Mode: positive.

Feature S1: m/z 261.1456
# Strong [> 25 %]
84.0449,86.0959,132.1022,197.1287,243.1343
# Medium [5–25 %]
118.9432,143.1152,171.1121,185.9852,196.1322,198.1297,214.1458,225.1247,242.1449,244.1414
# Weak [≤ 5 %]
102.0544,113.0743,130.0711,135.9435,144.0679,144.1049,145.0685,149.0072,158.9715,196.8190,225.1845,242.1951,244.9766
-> Main product ions: 243.1343 C11H19N2O4+, 197.1287 C10H17N2O2+, 132.1022 C6H14NO2+, 86.0959 C5H12N+. Likely formula C11H20N2O5 ([M+H]+, ion C11H21N2O5+). Likely class: Carboxylic acids and derivatives. Estimated probability 0.96. RT = 1.6 min.
Ranked candidates for C11H20N2O5 [M+H]+: Glu-Leu, CC(C)CC(NC(=O)C(N)CCC(=O)O)C(=O)O, p=17%; glutamylisoleucine, CCC(C)C(NC(=O)C(N)CCC(=O)O)C(=O)O, p=14%; gamma-Glutamylleucine, CC(C)CC(NC(=O)CCC(N)C(=O)O)C(=O)O, p=5%; none of these, p=64%

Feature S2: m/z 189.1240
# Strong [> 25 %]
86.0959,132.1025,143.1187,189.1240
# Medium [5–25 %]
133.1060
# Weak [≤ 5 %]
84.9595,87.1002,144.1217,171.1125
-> Ion formula C8H17N2O3+; adduct and structure open. Likely class: Carboxylic acids and derivatives. Estimated probability 1.00. RT = 1.4 min

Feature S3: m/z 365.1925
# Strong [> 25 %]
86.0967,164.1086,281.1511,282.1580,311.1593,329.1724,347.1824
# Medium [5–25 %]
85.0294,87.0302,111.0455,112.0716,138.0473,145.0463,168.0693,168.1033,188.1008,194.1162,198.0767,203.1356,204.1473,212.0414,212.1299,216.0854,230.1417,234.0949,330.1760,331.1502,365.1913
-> Fragment formulas: 347.1824 C15H27N2O7+, 329.1724 C15H25N2O6+, 311.1593 C15H23N2O5+, 281.1511 C14H21N2O4+, 86.0967 C5H12N+, 85.0294 C4H5O2+. Ion formula C15H29N2O8+; adduct and structure open. Estimated probability 0.91. RT = 0.8 min

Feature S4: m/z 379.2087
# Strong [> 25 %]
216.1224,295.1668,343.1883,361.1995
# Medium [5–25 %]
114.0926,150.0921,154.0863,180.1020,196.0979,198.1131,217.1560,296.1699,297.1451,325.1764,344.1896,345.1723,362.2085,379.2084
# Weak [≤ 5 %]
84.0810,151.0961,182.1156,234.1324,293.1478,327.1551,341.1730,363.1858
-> Peaks explained: 343.1883 C16H27N2O6+, 295.1668 C15H23N2O4+, 216.1224 C10H18NO4+. Likely formula C16H30N2O8 ([M+H]+, ion C16H31N2O8+). Likely class: Carboxylic acids and derivatives. Estimated probability 0.96. RT = 1.8 min.
Ranked candidates for C16H30N2O8 [M+H]+: CC(C)C(NC(=O)C(NCC(=O)C(O)C(O)C(O)CO)C(C)C)C(=O)O (in silico), p=15%; CC(C)C(NC(=O)C(NCC1(O)OCC(O)C(O)C1O)C(C)C)C(=O)O (in silico), p=4%; none of these, p=81%

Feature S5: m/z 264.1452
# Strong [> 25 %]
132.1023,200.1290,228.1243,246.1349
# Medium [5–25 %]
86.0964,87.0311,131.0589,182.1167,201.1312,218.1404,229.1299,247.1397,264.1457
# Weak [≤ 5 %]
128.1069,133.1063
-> Peaks explained: 246.1349 C11H20NO5+, 200.1290 C10H18NO3+. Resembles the [M+H]+ spectrum of a known compound (CC(C)CC(NC(C=O)C(O)C(O)C(O)CO)C(=O)O, m/z 294.1547); the precursor differs by -CH2O. 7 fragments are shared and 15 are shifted. So [M+H]+ of C11H21NO6. The scaffold is a hypothesis. RT = 0.6 min

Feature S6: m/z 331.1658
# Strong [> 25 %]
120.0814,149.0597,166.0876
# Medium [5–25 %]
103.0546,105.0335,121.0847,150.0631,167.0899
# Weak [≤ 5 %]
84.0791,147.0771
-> Ion formula C18H23N2O4+; adduct and structure open. Likely class: Carboxylic acids and derivatives. Estimated probability 1.00. RT = 1.0 min

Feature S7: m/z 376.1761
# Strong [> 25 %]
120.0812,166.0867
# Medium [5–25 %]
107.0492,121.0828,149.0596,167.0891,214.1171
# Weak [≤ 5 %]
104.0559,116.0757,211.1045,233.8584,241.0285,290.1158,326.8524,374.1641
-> Ion formula C20H26NO6+; adduct and structure open. Likely class: Carboxylic acids and derivatives. Estimated probability 0.93. RT = 1.2 min

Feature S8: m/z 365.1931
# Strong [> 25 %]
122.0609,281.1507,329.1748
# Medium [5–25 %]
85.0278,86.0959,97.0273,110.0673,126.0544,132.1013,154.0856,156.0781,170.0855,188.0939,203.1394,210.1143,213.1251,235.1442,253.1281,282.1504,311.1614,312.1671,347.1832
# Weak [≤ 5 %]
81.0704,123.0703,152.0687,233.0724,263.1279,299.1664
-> Main product ions: 311.1614 C15H23N2O5+, 281.1507 C14H21N2O4+, 122.0609 C7H8NO+. Likely formula C15H28N2O8 ([M+H]+, ion C15H29N2O8+). Likely class: Carboxylic acids and derivatives. Estimated probability 0.94. RT = 2.4 min

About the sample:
Organism: Homo sapiens
MS platform: maXis
Clinical group: rotavirus vaccine responder
Extract: 90% ethanol
Cesarean delivery: No
Treatment: antibiotic use: <6 months
Material: stool
Data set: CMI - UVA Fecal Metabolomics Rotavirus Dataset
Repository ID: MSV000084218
